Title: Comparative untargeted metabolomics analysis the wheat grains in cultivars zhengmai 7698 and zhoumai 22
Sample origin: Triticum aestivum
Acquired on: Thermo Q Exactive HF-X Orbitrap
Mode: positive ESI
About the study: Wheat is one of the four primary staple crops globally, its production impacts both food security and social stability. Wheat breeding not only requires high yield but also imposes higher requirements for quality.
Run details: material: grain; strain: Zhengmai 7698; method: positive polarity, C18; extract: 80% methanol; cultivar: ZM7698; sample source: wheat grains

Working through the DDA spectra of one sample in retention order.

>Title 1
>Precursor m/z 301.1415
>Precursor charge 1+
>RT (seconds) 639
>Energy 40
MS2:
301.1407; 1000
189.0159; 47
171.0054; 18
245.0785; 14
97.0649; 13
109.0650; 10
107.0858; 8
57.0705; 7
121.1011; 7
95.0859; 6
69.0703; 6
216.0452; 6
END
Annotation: Likely formula C16H22O4 ([M+Na]+, ion C16H22NaO4+). Likely class: Benzene and substituted derivatives.
Peak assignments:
57.0705 C4H9+
69.0703 C5H9+
95.0859 C7H11+
97.0649 C6H9O+
107.0858 C8H11+
109.0650 C7H9O+
121.1011 C9H13+
189.0159 C8H6NaO4+
245.0785 C12H14NaO4+
301.1407 C16H22NaO4+ (precursor)
Chance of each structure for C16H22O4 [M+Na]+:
Dibutyl phthalate, CCCCOC(=O)c1ccccc1C(=O)OCCCC (30%)
Diisobutyl phthalate, CC(C)COC(=O)c1ccccc1C(=O)OCC(C)C (14%)
di-sec-butyl phthalate, CCC(C)OC(=O)c1ccccc1C(=O)OC(C)CC (7%)
5,5'-dibutoxy-2,2'-bifuran, CCCCOc1ccc(-c2ccc(OCCCC)o2)o1 (4%)
not listed (45%)

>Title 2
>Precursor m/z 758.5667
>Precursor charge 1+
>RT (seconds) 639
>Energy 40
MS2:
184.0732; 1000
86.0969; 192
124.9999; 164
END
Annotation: [M+H]+ of PC 34:2, C42H80NO8P (rule-based lipid annotation).
Peak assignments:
86.0969 C5H12N+
124.9999 C2H6O4P+
184.0732 C5H15NO4P+

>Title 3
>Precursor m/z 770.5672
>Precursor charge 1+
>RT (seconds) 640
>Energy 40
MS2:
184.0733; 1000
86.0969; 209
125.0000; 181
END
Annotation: Composition C43H81NO8P+; not identified further. Likely class: Glycerophospholipids.
Peak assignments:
86.0969 C5H12N+
125.0000 C2H6O4P+
184.0733 C5H15NO4P+

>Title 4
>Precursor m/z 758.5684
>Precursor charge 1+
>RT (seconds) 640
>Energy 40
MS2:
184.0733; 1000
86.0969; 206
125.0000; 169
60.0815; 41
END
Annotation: Lipid: PC 34:2 (C42H80NO8P, [M+H]+).
Peak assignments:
60.0815 C3H10N+
86.0969 C5H12N+
125.0000 C2H6O4P+
184.0733 C5H15NO4P+

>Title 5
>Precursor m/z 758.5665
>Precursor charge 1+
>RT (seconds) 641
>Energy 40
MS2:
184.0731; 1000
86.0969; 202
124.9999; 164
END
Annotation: PC 34:2, C42H80NO8P, [M+H]+; phosphatidylcholine by its class-specific fragments.
Peak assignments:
86.0969 C5H12N+
124.9999 C2H6O4P+
184.0731 C5H15NO4P+

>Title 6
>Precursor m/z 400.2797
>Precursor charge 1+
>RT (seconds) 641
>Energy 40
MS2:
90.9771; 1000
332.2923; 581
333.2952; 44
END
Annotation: Unknown.

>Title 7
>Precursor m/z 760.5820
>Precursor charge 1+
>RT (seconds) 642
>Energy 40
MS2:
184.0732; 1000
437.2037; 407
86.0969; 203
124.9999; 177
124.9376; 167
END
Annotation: PC 34:1, C42H82NO8P, [M+H]+; phosphatidylcholine by its class-specific fragments.
Peak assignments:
86.0969 C5H12N+
124.9999 C2H6O4P+
184.0732 C5H15NO4P+

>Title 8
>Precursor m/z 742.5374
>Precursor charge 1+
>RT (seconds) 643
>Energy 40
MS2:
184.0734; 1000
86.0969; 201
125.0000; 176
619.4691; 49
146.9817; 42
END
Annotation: [M+H]+ of PE 36:3, C41H76NO8P.
Peak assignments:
86.0969 C5H12N+
125.0000 C2H6O4P+
184.0734 C5H15NO4P+
619.4691 C34H68O7P+
